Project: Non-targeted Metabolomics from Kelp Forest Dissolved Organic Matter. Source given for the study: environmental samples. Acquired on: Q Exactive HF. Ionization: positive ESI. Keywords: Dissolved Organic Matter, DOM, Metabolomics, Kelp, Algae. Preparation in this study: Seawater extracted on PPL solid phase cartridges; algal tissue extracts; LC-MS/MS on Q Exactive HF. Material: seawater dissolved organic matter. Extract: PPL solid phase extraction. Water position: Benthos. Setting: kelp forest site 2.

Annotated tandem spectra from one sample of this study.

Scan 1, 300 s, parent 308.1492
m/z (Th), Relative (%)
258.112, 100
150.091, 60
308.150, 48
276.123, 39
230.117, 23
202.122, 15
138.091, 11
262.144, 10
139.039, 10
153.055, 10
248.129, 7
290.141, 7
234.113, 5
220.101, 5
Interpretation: Ion C16H22NO5+, likely [M+H]+ of C16H21NO5; structure open.
Fragment ions: m/z 308.150 C16H22NO5+ precursor; m/z 276.123 C15H18NO4+ loss of CH4O; m/z 262.144 C15H20NO3+ loss of CH2O2; m/z 258.112 C15H16NO3+ loss of CH6O2; m/z 248.129 C14H18NO3+ loss of C2H4O2; m/z 234.113 C13H16NO3+ loss of C3H6O2; m/z 153.055 C8H9O3+; m/z 150.091 C9H12NO+; m/z 139.039 C7H7O3+; m/z 138.091 C8H12NO+

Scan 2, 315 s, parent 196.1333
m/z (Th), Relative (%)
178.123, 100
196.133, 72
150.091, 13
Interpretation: Ion formula C11H18NO2+; adduct and structure open.
Fragment ions: m/z 196.133 C11H18NO2+ precursor; m/z 178.123 C11H16NO+ loss of H2O; m/z 150.091 C9H12NO+ loss of C2H6O

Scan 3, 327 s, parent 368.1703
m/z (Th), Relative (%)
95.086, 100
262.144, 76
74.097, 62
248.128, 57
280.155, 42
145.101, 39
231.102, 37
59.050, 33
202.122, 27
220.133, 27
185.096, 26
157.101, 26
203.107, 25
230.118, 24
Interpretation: Ion formula C18H26NO7+; adduct and structure open.
Fragment ions: m/z 280.155 C15H22NO4+ loss of C3H4O3; m/z 262.144 C15H20NO3+; m/z 248.128 C14H18NO3+; m/z 231.102 C14H15O3+; m/z 230.118 C14H16NO2+; m/z 220.133 C13H18NO2+; m/z 203.107 C13H15O2+; m/z 202.122 C13H16NO+; m/z 185.096 C13H13O+; m/z 157.101 C12H13+; m/z 145.101 C11H13+; m/z 95.086 C7H11+; m/z 74.097 C4H12N+; m/z 59.050 C3H7O+

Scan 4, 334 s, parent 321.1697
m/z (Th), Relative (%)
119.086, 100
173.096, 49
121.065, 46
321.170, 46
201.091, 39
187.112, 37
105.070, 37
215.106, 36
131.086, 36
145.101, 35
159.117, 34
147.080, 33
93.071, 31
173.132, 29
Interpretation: Ion C18H25O5+, likely [M+H]+ of C18H24O5; structure open.
Fragment ions: m/z 321.170 C18H25O5+ precursor; m/z 215.106 C14H15O2+; m/z 201.091 C13H13O2+; m/z 187.112 C13H15O+; m/z 173.132 C13H17+; m/z 173.096 C12H13O+; m/z 159.117 C12H15+; m/z 147.080 C10H11O+; m/z 145.101 C11H13+; m/z 131.086 C10H11+; m/z 121.065 C8H9O+; m/z 119.086 C9H11+; m/z 105.070 C8H9+; m/z 93.071 C7H9+

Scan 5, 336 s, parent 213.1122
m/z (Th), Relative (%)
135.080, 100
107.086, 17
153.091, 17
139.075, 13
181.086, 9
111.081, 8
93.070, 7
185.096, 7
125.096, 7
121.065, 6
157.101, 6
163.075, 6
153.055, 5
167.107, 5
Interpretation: Ion formula C11H17O4+; adduct and structure open.
Fragment ions: m/z 181.086 C10H13O3+ loss of CH4O; m/z 167.107 C10H15O2+ loss of CH2O2; m/z 163.075 C10H11O2+ loss of CH6O2; m/z 153.091 C9H13O2+ loss of C2H4O2; m/z 153.055 C8H9O3+ loss of C3H8O; m/z 139.075 C8H11O2+ loss of C3H6O2; m/z 135.080 C9H11O+ loss of C2H6O3; m/z 125.096 C8H13O+ loss of C3H4O3; m/z 121.065 C8H9O+ loss of C3H8O3; m/z 111.081 C7H11O+; m/z 107.086 C8H11+; m/z 93.070 C7H9+

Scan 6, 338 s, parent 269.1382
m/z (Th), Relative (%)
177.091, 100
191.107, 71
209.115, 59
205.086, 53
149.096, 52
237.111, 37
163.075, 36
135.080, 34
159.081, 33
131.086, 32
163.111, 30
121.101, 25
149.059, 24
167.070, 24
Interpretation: Ion C14H21O5+, likely [M+H]+ of C14H20O5; structure open.
Fragment ions: m/z 205.086 C12H13O3+ loss of C2H8O2; m/z 191.107 C12H15O2+ loss of C2H6O3; m/z 177.091 C11H13O2+ loss of C3H8O3; m/z 167.070 C9H11O3+; m/z 163.111 C11H15O+; m/z 163.075 C10H11O2+; m/z 159.081 C11H11O+; m/z 149.096 C10H13O+; m/z 149.059 C9H9O2+; m/z 135.080 C9H11O+; m/z 131.086 C10H11+; m/z 121.101 C9H13+

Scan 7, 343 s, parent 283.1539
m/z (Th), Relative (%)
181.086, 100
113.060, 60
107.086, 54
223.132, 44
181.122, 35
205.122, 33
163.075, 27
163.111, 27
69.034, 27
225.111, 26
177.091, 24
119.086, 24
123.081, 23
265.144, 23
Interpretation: Ion C15H23O5+, likely [M+H]+ of C15H22O5; structure open.
Fragment ions: m/z 265.144 C15H21O4+ loss of H2O; m/z 205.122 C13H17O2+ loss of C2H6O3; m/z 181.122 C11H17O2+; m/z 181.086 C10H13O3+; m/z 177.091 C11H13O2+; m/z 163.111 C11H15O+; m/z 163.075 C10H11O2+; m/z 123.081 C8H11O+; m/z 119.086 C9H11+; m/z 113.060 C6H9O2+; m/z 107.086 C8H11+; m/z 69.034 C4H5O+

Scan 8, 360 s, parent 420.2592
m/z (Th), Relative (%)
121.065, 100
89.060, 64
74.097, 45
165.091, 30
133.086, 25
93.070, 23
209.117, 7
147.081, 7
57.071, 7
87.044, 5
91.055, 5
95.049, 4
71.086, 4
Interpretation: Ion formula C20H38NO8+; adduct and structure open. Class: Phenol ethers.
Fragment ions: m/z 209.117 C12H17O3+; m/z 165.091 C10H13O2+; m/z 147.081 C10H11O+; m/z 133.086 C6H13O3+; m/z 121.065 C8H9O+; m/z 95.049 C6H7O+; m/z 93.070 C7H9+; m/z 91.055 C7H7+; m/z 89.060 C4H9O2+; m/z 87.044 C4H7O2+; m/z 71.086 C5H11+; m/z 57.071 C4H9+

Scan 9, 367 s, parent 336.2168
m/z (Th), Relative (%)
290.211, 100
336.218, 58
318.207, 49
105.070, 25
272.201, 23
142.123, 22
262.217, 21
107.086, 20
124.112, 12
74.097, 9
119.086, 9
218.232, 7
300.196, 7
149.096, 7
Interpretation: Ion formula C19H30NO4+; adduct and structure open.
Fragment ions: m/z 336.218 C19H30NO4+ precursor; m/z 318.207 C19H28NO3+ loss of H2O; m/z 300.196 C19H26NO2+ loss of 2 H2O; m/z 290.211 C18H28NO2+ loss of CH2O2; m/z 272.201 C18H26NO+ loss of CH2O2 + H2O; m/z 262.217 C17H28NO+ loss of C2H2O3; m/z 149.096 C10H13O+; m/z 142.123 C8H16NO+; m/z 124.112 C8H14N+; m/z 119.086 C9H11+; m/z 107.086 C8H11+; m/z 105.070 C8H9+; m/z 74.097 C4H12N+

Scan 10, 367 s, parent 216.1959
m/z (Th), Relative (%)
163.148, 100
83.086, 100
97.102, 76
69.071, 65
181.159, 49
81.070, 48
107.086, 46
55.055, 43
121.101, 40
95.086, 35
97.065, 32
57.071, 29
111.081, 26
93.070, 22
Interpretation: Ion formula C12H26NO2+; adduct and structure open. Class: Fatty Acyls.
Fragment ions: m/z 181.159 C12H21O+ loss of H2O + NH3; m/z 163.148 C12H19+ loss of 2 H2O + NH3; m/z 121.101 C9H13+ loss of C3H13NO2; m/z 111.081 C7H11O+; m/z 107.086 C8H11+; m/z 97.102 C7H13+; m/z 97.065 C6H9O+; m/z 95.086 C7H11+; m/z 93.070 C7H9+; m/z 83.086 C6H11+; m/z 81.070 C6H9+; m/z 69.071 C5H9+; m/z 57.071 C4H9+; m/z 55.055 C4H7+

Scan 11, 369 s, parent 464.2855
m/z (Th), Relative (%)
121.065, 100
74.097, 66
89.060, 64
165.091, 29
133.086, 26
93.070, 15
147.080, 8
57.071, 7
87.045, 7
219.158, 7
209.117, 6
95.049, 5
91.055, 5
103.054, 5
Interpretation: Ion formula C22H42NO9+; adduct and structure open. Class: Phenol ethers.
Fragment ions: m/z 209.117 C12H17O3+; m/z 165.091 C10H13O2+; m/z 147.080 C10H11O+; m/z 133.086 C6H13O3+; m/z 121.065 C8H9O+; m/z 103.054 C8H7+; m/z 95.049 C6H7O+; m/z 93.070 C7H9+; m/z 91.055 C7H7+; m/z 89.060 C4H9O2+; m/z 87.045 C4H7O2+; m/z 57.071 C4H9+

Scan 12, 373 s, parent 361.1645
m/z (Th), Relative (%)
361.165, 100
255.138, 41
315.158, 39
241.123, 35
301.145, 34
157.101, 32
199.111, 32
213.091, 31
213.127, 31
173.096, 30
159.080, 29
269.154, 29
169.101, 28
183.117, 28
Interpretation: Ion formula C20H25O6+; adduct and structure open.
Fragment ions: m/z 361.165 C20H25O6+ precursor; m/z 269.154 C18H21O2+ loss of C2H4O4; m/z 255.138 C17H19O2+; m/z 241.123 C16H17O2+; m/z 213.127 C15H17O+; m/z 213.091 C14H13O2+; m/z 199.111 C14H15O+; m/z 183.117 C14H15+; m/z 173.096 C12H13O+; m/z 159.080 C11H11O+; m/z 157.101 C12H13+

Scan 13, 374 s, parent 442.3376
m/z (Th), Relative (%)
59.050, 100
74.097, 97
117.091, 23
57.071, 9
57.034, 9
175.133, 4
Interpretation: Ion formula C21H48NO8+; adduct and structure open. Class: Organooxygen compounds.
Fragment ions: m/z 175.133 C9H19O3+; m/z 117.091 C6H13O2+; m/z 59.050 C3H7O+; m/z 57.071 C4H9+; m/z 57.034 C3H5O+

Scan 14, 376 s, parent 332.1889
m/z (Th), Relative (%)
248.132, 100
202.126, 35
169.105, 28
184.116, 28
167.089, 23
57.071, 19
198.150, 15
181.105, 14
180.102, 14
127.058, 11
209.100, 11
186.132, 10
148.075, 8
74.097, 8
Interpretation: Ion C16H30NO4S+, likely [M+H]+ of C16H29NO4S; structure open.
Fragment ions: m/z 248.132 C11H22NO3S+ loss of C5H8O; m/z 202.126 C10H20NOS+; m/z 198.150 C11H20NO2+; m/z 186.132 C10H20NS+; m/z 184.116 C10H18NS+; m/z 181.105 C11H17S+; m/z 180.102 C10H14NO2+; m/z 169.105 C10H17S+; m/z 167.089 C10H15S+; m/z 148.075 C9H10NO+; m/z 127.058 C7H11S+; m/z 74.097 C4H12N+; m/z 57.071 C4H9+

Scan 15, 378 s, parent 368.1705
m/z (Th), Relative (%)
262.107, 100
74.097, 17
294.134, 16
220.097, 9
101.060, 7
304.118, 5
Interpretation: Ion formula C18H26NO7+; adduct and structure open.
Fragment ions: m/z 304.118 C16H18NO5+ loss of C2H8O2; m/z 294.134 C15H20NO5+ loss of C3H6O2; m/z 262.107 C14H16NO4+; m/z 220.097 C12H14NO3+; m/z 101.060 C5H9O2+; m/z 74.097 C4H12N+

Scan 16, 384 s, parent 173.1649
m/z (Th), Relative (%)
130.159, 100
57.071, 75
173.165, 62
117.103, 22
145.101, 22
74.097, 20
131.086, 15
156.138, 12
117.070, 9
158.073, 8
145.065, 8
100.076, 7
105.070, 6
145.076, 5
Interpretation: Ion C9H21N2O+, likely [M+H]+ of C9H20N2O; structure open. Class: Organic carbonic acids and derivatives.
Ranked candidates for C9H20N2O [M+H]+: 1,1-dibutylurea, CCCCN(CCCC)C(N)=O, p=0.21; other, p=0.79
Fragment ions: m/z 173.165 C9H21N2O+ precursor; m/z 156.138 C9H18NO+ loss of NH3; m/z 130.159 C8H20N+ loss of HNCO; m/z 117.103 C5H13N2O+ loss of C4H8; m/z 100.076 C5H10NO+ loss of C4H11N; m/z 74.097 C4H12N+ loss of C5H9NO; m/z 57.071 C4H9+

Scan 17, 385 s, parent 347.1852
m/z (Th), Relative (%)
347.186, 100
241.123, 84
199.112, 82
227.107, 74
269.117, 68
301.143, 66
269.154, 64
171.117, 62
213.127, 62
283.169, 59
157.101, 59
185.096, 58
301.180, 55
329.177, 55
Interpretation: Ion formula C20H27O5+; adduct and structure open.
Fragment ions: m/z 347.186 C20H27O5+ precursor; m/z 301.180 C19H25O3+ loss of CH2O2; m/z 283.169 C19H23O2+ loss of CH2O2 + H2O; m/z 269.154 C18H21O2+ loss of C2H6O3; m/z 269.117 C17H17O3+ loss of C3H10O2; m/z 241.123 C16H17O2+; m/z 227.107 C15H15O2+; m/z 199.112 C14H15O+; m/z 185.096 C13H13O+; m/z 171.117 C13H15+; m/z 157.101 C12H13+

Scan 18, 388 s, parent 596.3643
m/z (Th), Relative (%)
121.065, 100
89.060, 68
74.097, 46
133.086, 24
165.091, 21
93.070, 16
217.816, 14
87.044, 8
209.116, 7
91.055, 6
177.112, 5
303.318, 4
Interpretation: Ion formula C28H54NO12+; adduct and structure open. Class: Phenol ethers.
Fragment ions: m/z 177.112 C8H17O4+; m/z 165.091 C10H13O2+; m/z 133.086 C6H13O3+; m/z 121.065 C8H9O+; m/z 93.070 C7H9+; m/z 91.055 C7H7+; m/z 89.060 C4H9O2+; m/z 87.044 C4H7O2+

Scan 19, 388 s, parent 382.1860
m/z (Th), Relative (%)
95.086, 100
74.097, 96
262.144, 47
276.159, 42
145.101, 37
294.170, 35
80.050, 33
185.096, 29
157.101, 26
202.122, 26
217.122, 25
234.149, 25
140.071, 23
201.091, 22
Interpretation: Ion formula C19H28NO7+; adduct and structure open.
Fragment ions: m/z 294.170 C16H24NO4+ loss of C3H4O3; m/z 276.159 C16H22NO3+; m/z 262.144 C15H20NO3+; m/z 234.149 C14H20NO2+; m/z 217.122 C14H17O2+; m/z 202.122 C13H16NO+; m/z 201.091 C13H13O2+; m/z 185.096 C13H13O+; m/z 157.101 C12H13+; m/z 145.101 C11H13+; m/z 140.071 C7H10NO2+; m/z 95.086 C7H11+; m/z 80.050 C5H6N+; m/z 74.097 C4H12N+

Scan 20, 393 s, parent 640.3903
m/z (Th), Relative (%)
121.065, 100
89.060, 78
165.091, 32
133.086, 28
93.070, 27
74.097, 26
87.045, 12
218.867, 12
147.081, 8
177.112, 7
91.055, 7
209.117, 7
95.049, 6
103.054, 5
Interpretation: Ion formula C30H58NO13+; adduct and structure open. Class: Phenol ethers.
Fragment ions: m/z 209.117 C12H17O3+; m/z 177.112 C8H17O4+; m/z 165.091 C10H13O2+; m/z 147.081 C10H11O+; m/z 133.086 C6H13O3+; m/z 121.065 C8H9O+; m/z 103.054 C8H7+; m/z 95.049 C6H7O+; m/z 93.070 C7H9+; m/z 91.055 C7H7+; m/z 89.060 C4H9O2+; m/z 87.045 C4H7O2+

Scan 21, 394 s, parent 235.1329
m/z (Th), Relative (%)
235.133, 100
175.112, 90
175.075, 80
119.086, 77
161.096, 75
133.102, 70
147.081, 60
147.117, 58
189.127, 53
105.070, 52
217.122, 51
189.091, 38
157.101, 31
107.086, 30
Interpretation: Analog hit: artemisinin | CC1CCC2C(C)C(=O)OC3OC4(C)CCC1C32OO4 | [M+H-2H2O]+ | delta -12.0000 | -C. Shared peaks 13, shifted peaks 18. Ion formula C14H19O3+. Treat the relationship as a lead only.
Fragment ions: m/z 235.133 C14H19O3+ precursor; m/z 217.122 C14H17O2+ loss of H2O; m/z 189.127 C13H17O+ loss of CH2O2; m/z 189.091 C12H13O2+ loss of C2H6O; m/z 175.112 C12H15O+ loss of C2H4O2; m/z 161.096 C11H13O+ loss of C3H6O2; m/z 147.117 C11H15+ loss of C3H4O3; m/z 147.081 C10H11O+ loss of C4H8O2; m/z 133.102 C10H13+; m/z 119.086 C9H11+; m/z 107.086 C8H11+; m/z 105.070 C8H9+

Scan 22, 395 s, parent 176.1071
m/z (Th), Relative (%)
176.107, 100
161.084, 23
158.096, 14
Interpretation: Ion C11H14NO+, likely [M+H]+ of C11H13NO; structure open.
Ranked candidates for C11H13NO [M+H]+: P-Dimethylaminocinnamaldehyde, CN(C)c1ccc(C=CC=O)cc1, p=0.18; 2-ethyl-3-methylindol-3-ol, CCC1=Nc2ccccc2C1(C)O, p=0.05; other, p=0.77
Fragment ions: m/z 176.107 C11H14NO+ precursor; m/z 161.084 C10H11NO+•; m/z 158.096 C11H12N+ loss of H2O

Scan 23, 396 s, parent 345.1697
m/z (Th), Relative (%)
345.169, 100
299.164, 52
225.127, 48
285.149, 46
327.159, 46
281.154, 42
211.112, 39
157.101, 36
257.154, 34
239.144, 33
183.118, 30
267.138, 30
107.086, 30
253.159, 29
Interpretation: Ion formula C20H25O5+; adduct and structure open.
Fragment ions: m/z 345.169 C20H25O5+ precursor; m/z 327.159 C20H23O4+ loss of H2O; m/z 299.164 C19H23O3+ loss of CH2O2; m/z 285.149 C18H21O3+ loss of C2H4O2; m/z 281.154 C19H21O2+ loss of CH2O2 + H2O; m/z 267.138 C18H19O2+ loss of C2H6O3; m/z 257.154 C17H21O2+ loss of C3H4O3; m/z 253.159 C18H21O+ loss of C2H4O4; m/z 239.144 C17H19O+; m/z 225.127 C16H17O+; m/z 211.112 C15H15O+; m/z 183.118 C14H15+; m/z 157.101 C12H13+; m/z 107.086 C8H11+

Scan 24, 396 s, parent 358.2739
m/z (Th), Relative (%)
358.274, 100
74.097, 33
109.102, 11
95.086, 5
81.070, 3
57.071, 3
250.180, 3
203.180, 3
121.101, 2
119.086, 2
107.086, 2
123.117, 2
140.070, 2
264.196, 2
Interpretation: Ion formula C23H36NO2+; adduct and structure open.
Fragment ions: m/z 358.274 C23H36NO2+ precursor; m/z 264.196 C16H26NO2+ loss of C7H10; m/z 250.180 C15H24NO2+; m/z 203.180 C15H23+; m/z 140.070 C7H10NO2+; m/z 123.117 C9H15+; m/z 121.101 C9H13+; m/z 119.086 C9H11+; m/z 109.102 C8H13+; m/z 107.086 C8H11+; m/z 95.086 C7H11+; m/z 81.070 C6H9+; m/z 74.097 C4H12N+; m/z 57.071 C4H9+

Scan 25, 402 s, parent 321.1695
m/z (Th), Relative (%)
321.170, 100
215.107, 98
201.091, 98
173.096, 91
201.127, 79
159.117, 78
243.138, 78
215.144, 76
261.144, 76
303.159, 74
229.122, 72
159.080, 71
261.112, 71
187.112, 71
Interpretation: Ion formula C18H25O5+; adduct and structure open.
Fragment ions: m/z 321.170 C18H25O5+ precursor; m/z 215.144 C15H19O+; m/z 215.107 C14H15O2+; m/z 201.091 C13H13O2+; m/z 187.112 C13H15O+; m/z 173.096 C12H13O+; m/z 159.117 C12H15+; m/z 159.080 C11H11O+

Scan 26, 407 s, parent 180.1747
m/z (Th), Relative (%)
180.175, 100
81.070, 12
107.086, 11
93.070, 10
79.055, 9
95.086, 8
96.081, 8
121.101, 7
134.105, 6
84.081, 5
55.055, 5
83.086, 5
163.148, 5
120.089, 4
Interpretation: Ion formula C12H22N+; adduct and structure open.
Fragment ions: m/z 180.175 C12H22N+ precursor; m/z 163.148 C12H19+ loss of NH3; m/z 121.101 C9H13+ loss of C3H9N; m/z 107.086 C8H11+ loss of C4H11N; m/z 96.081 C6H10N+ loss of C6H12; m/z 95.086 C7H11+ loss of C5H11N; m/z 93.070 C7H9+ loss of C5H13N; m/z 84.081 C5H10N+ loss of C7H12; m/z 83.086 C6H11+ loss of C6H11N; m/z 81.070 C6H9+ loss of C6H13N; m/z 79.055 C6H7+; m/z 55.055 C4H7+

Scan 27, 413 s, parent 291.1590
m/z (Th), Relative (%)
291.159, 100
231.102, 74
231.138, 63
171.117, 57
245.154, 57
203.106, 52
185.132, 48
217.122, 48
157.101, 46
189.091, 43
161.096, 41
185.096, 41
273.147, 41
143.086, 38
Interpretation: Ion formula C17H23O4+; adduct and structure open.
Fragment ions: m/z 291.159 C17H23O4+ precursor; m/z 245.154 C16H21O2+ loss of CH2O2; m/z 231.138 C15H19O2+ loss of C2H4O2; m/z 231.102 C14H15O3+ loss of C3H8O; m/z 203.106 C13H15O2+ loss of C4H8O2; m/z 189.091 C12H13O2+; m/z 185.132 C14H17+; m/z 185.096 C13H13O+; m/z 171.117 C13H15+; m/z 161.096 C11H13O+; m/z 157.101 C12H13+; m/z 143.086 C11H11+

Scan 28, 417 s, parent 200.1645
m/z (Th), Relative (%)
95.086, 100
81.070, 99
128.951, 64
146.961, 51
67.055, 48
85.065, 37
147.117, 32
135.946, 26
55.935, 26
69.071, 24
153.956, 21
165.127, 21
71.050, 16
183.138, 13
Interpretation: Ion formula C11H22NO2+; adduct and structure open.
Fragment ions: m/z 183.138 C11H19O2+ loss of NH3; m/z 165.127 C11H17O+ loss of H2O + NH3; m/z 147.117 C11H15+ loss of 2 H2O + NH3; m/z 95.086 C7H11+; m/z 85.065 C5H9O+; m/z 81.070 C6H9+; m/z 71.050 C4H7O+; m/z 69.071 C5H9+; m/z 67.055 C5H7+

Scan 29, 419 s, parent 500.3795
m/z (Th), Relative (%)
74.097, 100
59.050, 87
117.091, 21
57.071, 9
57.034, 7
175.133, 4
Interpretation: Ion formula C24H54NO9+; adduct and structure open. Class: Organooxygen compounds.
Fragment ions: m/z 175.133 C9H19O3+; m/z 117.091 C6H13O2+; m/z 59.050 C3H7O+; m/z 57.071 C4H9+; m/z 57.034 C3H5O+

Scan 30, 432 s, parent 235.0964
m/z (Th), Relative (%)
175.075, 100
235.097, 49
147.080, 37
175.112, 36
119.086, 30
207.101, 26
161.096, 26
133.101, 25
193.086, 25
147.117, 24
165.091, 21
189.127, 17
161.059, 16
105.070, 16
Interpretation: Ion formula C13H15O4+; adduct and structure open.
Fragment ions: m/z 235.097 C13H15O4+ precursor; m/z 193.086 C11H13O3+ loss of C2H2O; m/z 175.075 C11H11O2+ loss of C2H4O2; m/z 165.091 C10H13O2+ loss of C3H2O2; m/z 161.096 C11H13O+ loss of C2H2O3; m/z 161.059 C10H9O2+ loss of C3H6O2; m/z 147.117 C11H15+ loss of C2O4; m/z 147.080 C10H11O+ loss of C3H4O3; m/z 133.101 C10H13+; m/z 119.086 C9H11+; m/z 105.070 C8H9+
